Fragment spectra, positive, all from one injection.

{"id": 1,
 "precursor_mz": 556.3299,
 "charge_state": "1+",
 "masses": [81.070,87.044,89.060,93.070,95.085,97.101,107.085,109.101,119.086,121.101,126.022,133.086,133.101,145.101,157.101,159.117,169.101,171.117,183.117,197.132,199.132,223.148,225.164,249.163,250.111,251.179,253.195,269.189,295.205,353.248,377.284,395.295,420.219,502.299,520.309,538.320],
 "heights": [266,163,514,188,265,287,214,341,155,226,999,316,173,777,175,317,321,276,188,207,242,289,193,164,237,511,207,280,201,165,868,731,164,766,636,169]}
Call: Composition C29H50NO7S+; not identified further. Likely class: Steroids and steroid derivatives. Estimated probability 0.99. It comes off at 4.3 min.
Annotated peaks: 81.070 C6H9+; 87.044 C4H7O2+; 93.070 C7H9+; 95.085 C7H11+; 97.101 C7H13+; 107.085 C8H11+; 109.101 C8H13+; 119.086 C9H11+; 121.101 C9H13+; 126.022 C2H8NO3S+; 145.101 C11H13+; 157.101 C12H13+; 159.117 C12H15+; 169.101 C13H13+; 171.117 C13H15+; 183.117 C14H15+; 197.132 C15H17+; 199.132 C11H19O3+; 223.148 C17H19+; 225.164 C17H21+; 249.163 C19H21+; 250.111 C10H20NO4S+; 251.179 C19H23+; 253.195 C19H25+; 269.189 C19H25O+; 295.205 C21H27O+; 377.284 C27H37O+; 395.295 C27H39O2+; 502.299 C29H44NO4S+ (3 H2O lost); 520.309 C29H46NO5S+ (2 H2O lost); 538.320 C29H48NO6S+ (H2O lost)
Structure candidates for C29H49NO7S [M+H]+, most likely first: CC(CCCC(C)C1CCC2C3C(O)CC4CC(=O)CCC4(C)C3CC(O)C12C)C(=O)NCCS(=O)(=O)O (in silico): 0.10; other: 0.90

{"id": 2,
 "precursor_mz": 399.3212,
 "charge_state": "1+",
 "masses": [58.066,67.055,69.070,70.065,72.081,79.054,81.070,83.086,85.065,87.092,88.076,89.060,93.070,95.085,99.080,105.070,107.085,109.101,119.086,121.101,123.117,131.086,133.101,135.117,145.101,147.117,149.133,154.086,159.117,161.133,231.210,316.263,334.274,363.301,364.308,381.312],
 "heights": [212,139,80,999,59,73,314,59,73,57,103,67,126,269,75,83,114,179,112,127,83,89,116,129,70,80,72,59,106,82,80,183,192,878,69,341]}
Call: Ion C22H43N2O4+, likely [M+H]+ of C22H42N2O4; structure open. Estimated probability 0.92. It comes off at 4.9 min.
Annotated peaks: 58.066 C3H8N+; 67.055 C5H7+; 69.070 C5H9+; 70.065 C4H8N+; 72.081 C4H10N+; 79.054 C6H7+; 81.070 C6H9+; 83.086 C6H11+; 85.065 C5H9O+; 87.092 C4H11N2+; 88.076 C4H10NO+; 93.070 C7H9+; 95.085 C7H11+; 99.080 C6H11O+; 105.070 C8H9+; 107.085 C8H11+; 109.101 C8H13+; 119.086 C9H11+; 121.101 C9H13+; 123.117 C9H15+; 131.086 C10H11+; 135.117 C10H15+; 145.101 C11H13+; 147.117 C11H15+; 149.133 C11H17+; 154.086 C8H12NO2+; 159.117 C12H15+; 161.133 C12H17+; 316.263 C21H34NO+ (CH9NO3 lost); 334.274 C21H36NO2+ (CH7NO2 lost); 363.301 C22H39N2O2+ (2 H2O lost); 381.312 C22H41N2O3+ (H2O lost)

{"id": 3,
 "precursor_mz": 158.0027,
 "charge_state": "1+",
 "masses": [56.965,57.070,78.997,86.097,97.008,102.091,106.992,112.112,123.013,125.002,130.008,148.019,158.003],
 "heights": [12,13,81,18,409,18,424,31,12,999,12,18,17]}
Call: No confident match or formula. It comes off at 5.0 min.

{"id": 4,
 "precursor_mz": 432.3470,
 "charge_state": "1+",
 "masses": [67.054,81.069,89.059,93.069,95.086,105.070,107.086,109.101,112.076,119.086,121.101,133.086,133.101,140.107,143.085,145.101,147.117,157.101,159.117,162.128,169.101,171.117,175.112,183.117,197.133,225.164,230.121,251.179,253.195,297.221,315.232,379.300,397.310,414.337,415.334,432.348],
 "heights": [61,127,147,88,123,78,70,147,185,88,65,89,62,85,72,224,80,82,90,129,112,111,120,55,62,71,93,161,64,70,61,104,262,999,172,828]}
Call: Ion C27H46NO3+, likely [M+H]+ of C27H45NO3; structure open. Estimated probability 0.82. It comes off at 4.7 min.
Annotated peaks: 67.054 C5H7+; 81.069 C6H9+; 93.069 C7H9+; 95.086 C7H11+; 105.070 C8H9+; 107.086 C8H11+; 109.101 C8H13+; 112.076 C6H10NO+; 119.086 C9H11+; 121.101 C9H13+; 140.107 C8H14NO+; 143.085 C11H11+; 145.101 C11H13+; 147.117 C11H15+; 157.101 C12H13+; 159.117 C12H15+; 162.128 C11H16N+; 169.101 C13H13+; 171.117 C13H15+; 175.112 C12H15O+; 183.117 C14H15+; 197.133 C15H17+; 225.164 C17H21+; 315.232 C21H31O2+; 379.300 C27H39O+ (2 H2O + NH3 lost); 397.310 C27H41O2+ (H2O + NH3 lost); 414.337 C27H44NO2+ (H2O lost); 432.348 C27H46NO3+ precursor
Structure candidates for C27H45NO3 [M+H]+, most likely first: CC(CN)CCC1(O)OC2CC3C4CC=C5CC(O)CCC5(C)C4CCC3(C)C2C1C: 0.06; CC1CNC2C(C)C3C(CC4C5CCC6CC(O)CCC6(C)C5CCC43C)OC2(O)C1: 0.04; CC1CNC(C(C)C2C(O)CC3C4CC=C5CC(O)CCC5(C)C4CCC32C)C(O)C1: 0.03; other: 0.87

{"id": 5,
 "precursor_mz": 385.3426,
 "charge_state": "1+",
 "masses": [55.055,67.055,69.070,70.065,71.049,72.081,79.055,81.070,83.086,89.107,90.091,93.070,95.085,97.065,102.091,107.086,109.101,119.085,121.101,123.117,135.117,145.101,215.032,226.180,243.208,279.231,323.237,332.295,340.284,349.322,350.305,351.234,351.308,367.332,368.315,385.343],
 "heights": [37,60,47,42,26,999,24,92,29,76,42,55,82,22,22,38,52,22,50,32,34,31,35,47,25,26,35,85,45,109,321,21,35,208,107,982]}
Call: Ion C22H45N2O3+, likely [M+H]+ of C22H44N2O3; structure open. Estimated probability 0.94. It comes off at 4.8 min.
Annotated peaks: 67.055 C5H7+; 69.070 C5H9+; 70.065 C4H8N+; 72.081 C4H10N+; 81.070 C6H9+; 89.107 C4H13N2+; 90.091 C4H12NO+; 93.070 C7H9+; 95.085 C7H11+; 109.101 C8H13+; 121.101 C9H13+; 226.180 C13H24NO2+; 332.295 C22H38NO+ (2 H2O + NH3 lost); 340.284 C20H38NO3+ (C2H7N lost); 349.322 C22H41N2O+ (2 H2O lost); 350.305 C22H40NO2+ (H2O + NH3 lost); 367.332 C22H43N2O2+ (H2O lost); 368.315 C22H42NO3+ (NH3 lost); 385.343 C22H45N2O3+ precursor

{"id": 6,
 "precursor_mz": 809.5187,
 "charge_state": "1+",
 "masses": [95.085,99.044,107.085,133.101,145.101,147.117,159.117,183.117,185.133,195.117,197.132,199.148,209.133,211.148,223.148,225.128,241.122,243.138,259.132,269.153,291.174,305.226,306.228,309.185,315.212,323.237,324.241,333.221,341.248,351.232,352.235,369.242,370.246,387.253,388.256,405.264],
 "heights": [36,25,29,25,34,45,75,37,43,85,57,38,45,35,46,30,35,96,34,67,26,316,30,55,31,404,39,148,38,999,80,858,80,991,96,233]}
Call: Composition C48H73O10+; not identified further. Likely class: Steroids and steroid derivatives. Estimated probability 0.99. It comes off at 4.4 min.
Annotated peaks: 147.117 C11H15+; 159.117 C12H15+; 185.133 C14H17+; 195.117 C15H15+; 197.132 C15H17+; 209.133 C16H17+; 223.148 C17H19+; 243.138 C16H19O2+; 269.153 C18H21O2+; 305.226 C23H29+; 309.185 C21H25O2+; 323.237 C23H31O+; 333.221 C24H29O+; 351.232 C24H31O2+; 369.242 C24H33O3+; 387.253 C24H35O4+; 405.264 C24H37O5+

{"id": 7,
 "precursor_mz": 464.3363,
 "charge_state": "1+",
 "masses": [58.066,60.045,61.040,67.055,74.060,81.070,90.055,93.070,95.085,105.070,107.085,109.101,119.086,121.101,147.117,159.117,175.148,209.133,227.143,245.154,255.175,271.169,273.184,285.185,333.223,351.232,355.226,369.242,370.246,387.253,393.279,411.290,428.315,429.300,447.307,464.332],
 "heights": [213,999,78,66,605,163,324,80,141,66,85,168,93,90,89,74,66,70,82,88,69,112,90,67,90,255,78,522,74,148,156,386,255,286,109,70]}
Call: Ion formula probably C27H46NO5+. Estimated probability 0.76. It comes off at 4.6 min.
Annotated peaks: 67.055 C5H7+; 81.070 C6H9+; 93.070 C7H9+; 95.085 C7H11+; 105.070 C8H9+; 107.085 C8H11+; 109.101 C8H13+; 119.086 C9H11+; 121.101 C9H13+; 147.117 C11H15+; 159.117 C12H15+; 175.148 C13H19+; 209.133 C16H17+; 227.143 C16H19O+; 245.154 C16H21O2+; 255.175 C18H23O+; 273.184 C18H25O2+; 333.223 C24H29O+; 351.232 C24H31O2+; 369.242 C24H33O3+ (C3H13NO2 lost); 387.253 C24H35O4+ (C3H11NO lost); 393.279 C27H37O2+ (H9NO3 lost); 411.290 C27H39O3+ (2 H2O + NH3 lost); 428.315 C27H42NO3+ (2 H2O lost); 429.300 C27H41O4+ (H2O + NH3 lost); 464.332 C27H46NO5+ precursor

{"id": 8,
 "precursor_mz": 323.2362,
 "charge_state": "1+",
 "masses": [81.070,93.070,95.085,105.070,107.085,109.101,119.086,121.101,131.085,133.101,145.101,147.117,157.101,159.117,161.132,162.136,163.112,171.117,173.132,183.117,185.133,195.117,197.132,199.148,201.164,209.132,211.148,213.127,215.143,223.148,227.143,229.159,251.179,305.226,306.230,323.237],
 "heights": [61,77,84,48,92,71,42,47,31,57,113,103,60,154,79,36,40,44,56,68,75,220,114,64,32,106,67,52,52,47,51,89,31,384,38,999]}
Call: Composition C23H31O+; not identified further. Estimated probability 0.98. Co-elutes with scan 6, which gives this ion as a fragment: possibly formed in the source. It comes off at 4.4 min.
Annotated peaks: 81.070 C6H9+; 93.070 C7H9+; 95.085 C7H11+; 105.070 C8H9+; 107.085 C8H11+; 109.101 C8H13+; 119.086 C9H11+; 121.101 C9H13+; 131.085 C10H11+; 145.101 C11H13+; 147.117 C11H15+; 157.101 C12H13+; 159.117 C12H15+; 161.132 C12H17+; 163.112 C11H15O+; 171.117 C13H15+; 173.132 C13H17+; 183.117 C14H15+; 185.133 C14H17+; 195.117 C15H15+; 197.132 C15H17+; 199.148 C15H19+; 201.164 C15H21+; 209.132 C16H17+; 211.148 C16H19+; 213.127 C15H17O+; 215.143 C15H19O+; 223.148 C17H19+; 227.143 C16H19O+ (C7H12 lost); 229.159 C16H21O+ (C7H10 lost); 251.179 C19H23+ (C4H8O lost); 305.226 C23H29+ (H2O lost); 323.237 C23H31O+ precursor

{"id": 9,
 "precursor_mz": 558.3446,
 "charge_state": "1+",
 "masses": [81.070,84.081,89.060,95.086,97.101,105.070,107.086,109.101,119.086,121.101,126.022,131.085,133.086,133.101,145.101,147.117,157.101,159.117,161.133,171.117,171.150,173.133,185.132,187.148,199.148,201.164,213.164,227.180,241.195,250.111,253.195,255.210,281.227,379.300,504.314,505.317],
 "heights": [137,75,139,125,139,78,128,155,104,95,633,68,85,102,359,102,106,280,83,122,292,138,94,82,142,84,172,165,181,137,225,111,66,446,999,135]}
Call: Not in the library, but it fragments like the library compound (CC(CCCNCCS(=O)(=O)O)C1CCC2C3C(O)CC4CC(O)CCC4(C)C3CC(O)C12C) offset by +56.0262 = +C3H4O. Likely C29H51NO7S, observed as [M+H]+. The link is tentative. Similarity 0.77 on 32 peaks. It comes off at 4.6 min.
Annotated peaks: 81.070 C6H9+; 95.086 C7H11+; 105.070 C8H9+; 107.086 C8H11+; 109.101 C8H13+; 119.086 C9H11+; 121.101 C9H13+; 126.022 C2H8NO3S+; 131.085 C10H11+; 145.101 C11H13+; 147.117 C11H15+; 157.101 C12H13+; 159.117 C12H15+; 161.133 C12H17+; 171.117 C13H15+; 173.133 C13H17+; 185.132 C14H17+; 187.148 C14H19+; 199.148 C15H19+; 213.164 C16H21+; 227.180 C17H23+; 250.111 C10H20NO4S+; 253.195 C19H25+; 379.300 C27H39O+; 504.314 C29H46NO4S+ (3 H2O lost)

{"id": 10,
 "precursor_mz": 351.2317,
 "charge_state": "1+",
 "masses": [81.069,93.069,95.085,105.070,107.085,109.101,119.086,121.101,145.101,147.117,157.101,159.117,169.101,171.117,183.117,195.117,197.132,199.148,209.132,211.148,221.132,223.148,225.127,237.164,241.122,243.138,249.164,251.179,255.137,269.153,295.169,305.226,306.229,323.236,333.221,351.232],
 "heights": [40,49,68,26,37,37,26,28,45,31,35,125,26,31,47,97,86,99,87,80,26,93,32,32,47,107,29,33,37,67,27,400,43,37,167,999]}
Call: Composition C24H31O2+; not identified further. Likely class: Steroids and steroid derivatives. Estimated probability 1.00. May be an in-source fragment of scan 6. It comes off at 4.4 min.
Annotated peaks: 81.069 C6H9+; 95.085 C7H11+; 105.070 C8H9+; 107.085 C8H11+; 109.101 C8H13+; 119.086 C9H11+; 121.101 C9H13+; 145.101 C11H13+; 147.117 C11H15+; 157.101 C12H13+; 159.117 C12H15+; 169.101 C13H13+; 171.117 C13H15+; 183.117 C14H15+; 195.117 C15H15+; 197.132 C15H17+; 199.148 C15H19+; 209.132 C16H17+; 211.148 C16H19+; 221.132 C17H17+; 223.148 C17H19+; 225.127 C16H17O+; 237.164 C18H21+; 241.122 C16H17O2+; 243.138 C16H19O2+; 249.164 C19H21+; 251.179 C19H23+; 255.137 C17H19O2+ (C7H12 lost); 269.153 C18H21O2+ (C6H10 lost); 295.169 C20H23O2+ (C4H8 lost); 305.226 C23H29+ (CH2O2 lost); 323.236 C23H31O+ (CO lost); 333.221 C24H29O+ (H2O lost); 351.232 C24H31O2+ precursor

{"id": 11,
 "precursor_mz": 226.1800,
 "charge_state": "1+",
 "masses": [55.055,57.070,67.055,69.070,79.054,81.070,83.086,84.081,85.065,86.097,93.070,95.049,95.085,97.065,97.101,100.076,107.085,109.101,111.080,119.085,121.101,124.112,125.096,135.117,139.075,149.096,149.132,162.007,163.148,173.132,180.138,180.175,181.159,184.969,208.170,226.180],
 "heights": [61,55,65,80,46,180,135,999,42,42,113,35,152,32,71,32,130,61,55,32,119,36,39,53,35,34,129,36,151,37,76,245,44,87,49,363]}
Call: Composition C13H24NO2+; not identified further. Estimated probability 1.00. It comes off at 4.3 min.
Annotated peaks: 55.055 C4H7+; 57.070 C4H9+; 67.055 C5H7+; 69.070 C5H9+; 79.054 C6H7+; 81.070 C6H9+; 83.086 C6H11+; 85.065 C5H9O+; 93.070 C7H9+; 95.085 C7H11+; 97.101 C7H13+; 107.085 C8H11+; 109.101 C8H13+; 111.080 C7H11O+; 121.101 C9H13+; 135.117 C10H15+ (C3H9NO2 lost); 149.132 C11H17+ (C2H7NO2 lost); 163.148 C12H19+ (CH5NO2 lost); 180.138 C11H18NO+ (C2H6O lost); 180.175 C12H22N+ (CH2O2 lost); 181.159 C12H21O+ (CH3NO lost); 208.170 C13H22NO+ (H2O lost); 226.180 C13H24NO2+ precursor

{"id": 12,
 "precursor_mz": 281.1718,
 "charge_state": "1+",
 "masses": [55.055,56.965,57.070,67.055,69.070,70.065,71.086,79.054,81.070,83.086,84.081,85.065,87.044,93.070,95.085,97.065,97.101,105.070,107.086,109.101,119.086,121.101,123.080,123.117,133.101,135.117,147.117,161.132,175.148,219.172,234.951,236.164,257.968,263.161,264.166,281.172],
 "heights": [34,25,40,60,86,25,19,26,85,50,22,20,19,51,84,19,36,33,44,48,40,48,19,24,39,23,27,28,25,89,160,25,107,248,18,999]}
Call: Composition C14H26NaO4+; not identified further. This ion alone may not settle the call. Estimated probability 0.97. It comes off at 5.1 min.
Annotated peaks: 55.055 C4H7+; 57.070 C4H9+; 67.055 C5H7+; 69.070 C5H9+; 71.086 C5H11+; 79.054 C6H7+; 81.070 C6H9+; 83.086 C6H11+; 85.065 C5H9O+; 87.044 C4H7O2+; 93.070 C7H9+; 95.085 C7H11+; 97.065 C6H9O+; 97.101 C7H13+; 105.070 C8H9+; 107.086 C8H11+; 109.101 C8H13+; 119.086 C9H11+; 121.101 C9H13+; 123.080 C8H11O+; 123.117 C9H15+; 135.117 C10H15+; 147.117 C11H15+; 161.132 C12H17+; 175.148 C13H19+; 219.172 C13H24NaO+ (CH2O3 lost); 263.161 C14H24NaO3+ (H2O lost); 281.172 C14H26NaO4+ precursor

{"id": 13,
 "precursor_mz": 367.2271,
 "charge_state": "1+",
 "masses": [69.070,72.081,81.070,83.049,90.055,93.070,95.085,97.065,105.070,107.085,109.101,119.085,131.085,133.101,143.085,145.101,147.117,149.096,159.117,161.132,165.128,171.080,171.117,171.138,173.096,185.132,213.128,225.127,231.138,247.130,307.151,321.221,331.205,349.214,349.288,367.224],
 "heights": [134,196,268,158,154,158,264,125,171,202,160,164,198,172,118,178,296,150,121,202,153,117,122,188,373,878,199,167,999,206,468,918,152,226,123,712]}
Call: Unassigned. It comes off at 5.0 min.

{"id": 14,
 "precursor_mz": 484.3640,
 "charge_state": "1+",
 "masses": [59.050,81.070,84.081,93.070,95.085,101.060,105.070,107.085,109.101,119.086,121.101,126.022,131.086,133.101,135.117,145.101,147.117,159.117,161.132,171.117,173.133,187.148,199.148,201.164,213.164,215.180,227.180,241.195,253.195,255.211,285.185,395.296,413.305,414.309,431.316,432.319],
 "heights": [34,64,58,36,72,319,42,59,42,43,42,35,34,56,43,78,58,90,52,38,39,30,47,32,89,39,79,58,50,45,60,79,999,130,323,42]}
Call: Composition C27H50NO6+; not identified further. Likely class: Steroids and steroid derivatives. Estimated probability 0.99. It comes off at 5.0 min.
Annotated peaks: 81.070 C6H9+; 95.085 C7H11+; 101.060 C5H9O2+; 105.070 C8H9+; 107.085 C8H11+; 109.101 C8H13+; 119.086 C9H11+; 121.101 C9H13+; 135.117 C10H15+; 145.101 C11H13+; 147.117 C11H15+; 159.117 C12H15+; 161.132 C12H17+; 199.148 C15H19+; 213.164 C16H21+; 227.180 C17H23+; 241.195 C18H25+; 253.195 C19H25+; 255.211 C19H27+; 395.296 C27H39O2+ (H11NO4 lost); 413.305 C27H41O3+ (H9NO3 lost); 431.316 C27H43O4+ (2 H2O + NH3 lost)

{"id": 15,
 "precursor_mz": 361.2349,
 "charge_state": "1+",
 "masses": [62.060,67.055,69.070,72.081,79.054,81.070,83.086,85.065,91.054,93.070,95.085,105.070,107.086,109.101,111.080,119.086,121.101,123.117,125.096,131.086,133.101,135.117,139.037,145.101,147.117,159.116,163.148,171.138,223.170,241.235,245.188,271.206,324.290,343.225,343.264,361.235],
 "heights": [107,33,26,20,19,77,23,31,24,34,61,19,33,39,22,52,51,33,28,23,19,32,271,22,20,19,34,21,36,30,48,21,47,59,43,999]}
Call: Ion C20H34NaO4+, likely [M+Na]+ of C20H34O4; structure open. Estimated probability 0.98. It comes off at 5.3 min.
Annotated peaks: 67.055 C5H7+; 69.070 C5H9+; 79.054 C6H7+; 81.070 C6H9+; 83.086 C6H11+; 85.065 C5H9O+; 91.054 C7H7+; 93.070 C7H9+; 95.085 C7H11+; 105.070 C8H9+; 107.086 C8H11+; 109.101 C8H13+; 111.080 C7H11O+; 119.086 C9H11+; 121.101 C9H13+; 123.117 C9H15+; 125.096 C8H13O+; 131.086 C10H11+; 135.117 C10H15+; 139.037 C5H8NaO3+; 145.101 C11H13+; 147.117 C11H15+; 159.116 C12H15+; 163.148 C12H19+; 171.138 C10H19O2+; 223.170 C14H23O2+; 245.188 C15H26NaO+; 271.206 C19H27O+ (CH7NaO3 lost); 343.225 C20H32NaO3+ (H2O lost); 361.235 C20H34NaO4+ precursor

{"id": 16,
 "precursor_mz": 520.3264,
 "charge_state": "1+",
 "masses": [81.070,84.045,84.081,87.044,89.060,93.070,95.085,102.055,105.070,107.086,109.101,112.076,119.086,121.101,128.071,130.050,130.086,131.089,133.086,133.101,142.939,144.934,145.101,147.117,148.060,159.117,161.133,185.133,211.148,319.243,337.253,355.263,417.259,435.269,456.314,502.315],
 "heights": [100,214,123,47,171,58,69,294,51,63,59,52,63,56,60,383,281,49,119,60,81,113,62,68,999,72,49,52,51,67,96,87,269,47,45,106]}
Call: Composition C29H46NO7+; not identified further. Likely class: Steroids and steroid derivatives. Estimated probability 1.00. It comes off at 4.7 min.
Annotated peaks: 81.070 C6H9+; 84.045 C4H6NO+; 84.081 C5H10N+; 87.044 C4H7O2+; 93.070 C7H9+; 95.085 C7H11+; 102.055 C4H8NO2+; 105.070 C8H9+; 107.086 C8H11+; 109.101 C8H13+; 112.076 C6H10NO+; 119.086 C9H11+; 121.101 C9H13+; 128.071 C6H10NO2+; 130.050 C5H8NO3+; 130.086 C6H12NO2+; 145.101 C11H13+; 147.117 C11H15+; 148.060 C5H10NO4+; 159.117 C12H15+; 161.133 C12H17+; 185.133 C14H17+; 211.148 C16H19+; 337.253 C24H33O+; 355.263 C24H35O2+; 502.315 C29H44NO6+ (H2O lost)

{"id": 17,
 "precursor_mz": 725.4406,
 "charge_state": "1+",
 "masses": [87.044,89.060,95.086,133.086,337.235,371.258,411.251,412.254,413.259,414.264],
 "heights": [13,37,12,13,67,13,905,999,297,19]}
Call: No annotation. It comes off at 5.4 min.

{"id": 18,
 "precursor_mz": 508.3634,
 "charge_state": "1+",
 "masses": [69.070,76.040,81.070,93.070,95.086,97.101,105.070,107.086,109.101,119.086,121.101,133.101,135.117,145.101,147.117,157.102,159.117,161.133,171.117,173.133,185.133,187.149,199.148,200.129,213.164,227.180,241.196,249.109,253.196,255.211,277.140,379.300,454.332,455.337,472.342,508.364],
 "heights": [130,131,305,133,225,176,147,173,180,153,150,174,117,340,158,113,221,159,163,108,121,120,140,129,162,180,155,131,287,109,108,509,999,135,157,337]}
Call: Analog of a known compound (CC(CCCNCC(=O)O)C1CCC2C3C(O)CC4CC(O)CCC4(C)C3CC(O)C12C); mass difference +56.0262, +C3H4O. Formula C29H49NO6, [M+H]+. The link is tentative. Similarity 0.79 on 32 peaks. It comes off at 5.3 min.
Annotated peaks: 69.070 C5H9+; 81.070 C6H9+; 93.070 C7H9+; 95.086 C7H11+; 105.070 C8H9+; 107.086 C8H11+; 109.101 C8H13+; 119.086 C9H11+; 121.101 C9H13+; 135.117 C10H15+; 145.101 C11H13+; 147.117 C11H15+; 157.102 C12H13+; 159.117 C12H15+; 161.133 C12H17+; 171.117 C13H15+; 173.133 C13H17+; 185.133 C14H17+; 187.149 C14H19+; 199.148 C15H19+; 200.129 C10H18NO3+; 213.164 C16H21+; 227.180 C17H23+; 241.196 C18H25+; 253.196 C19H25+; 379.300 C27H39O+; 454.332 C29H44NO3+ (3 H2O lost); 472.342 C29H46NO4+ (2 H2O lost); 508.364 C29H50NO6+ precursor

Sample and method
Species: Homo sapiens
MS platform: Q Exactive
Study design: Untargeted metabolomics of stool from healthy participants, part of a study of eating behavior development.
Method: C18 RP-UHPLC, Q Exactive, positive mode
Extract: ethanol-water (9:1)
Material: stool
Clinical group: healthy
Data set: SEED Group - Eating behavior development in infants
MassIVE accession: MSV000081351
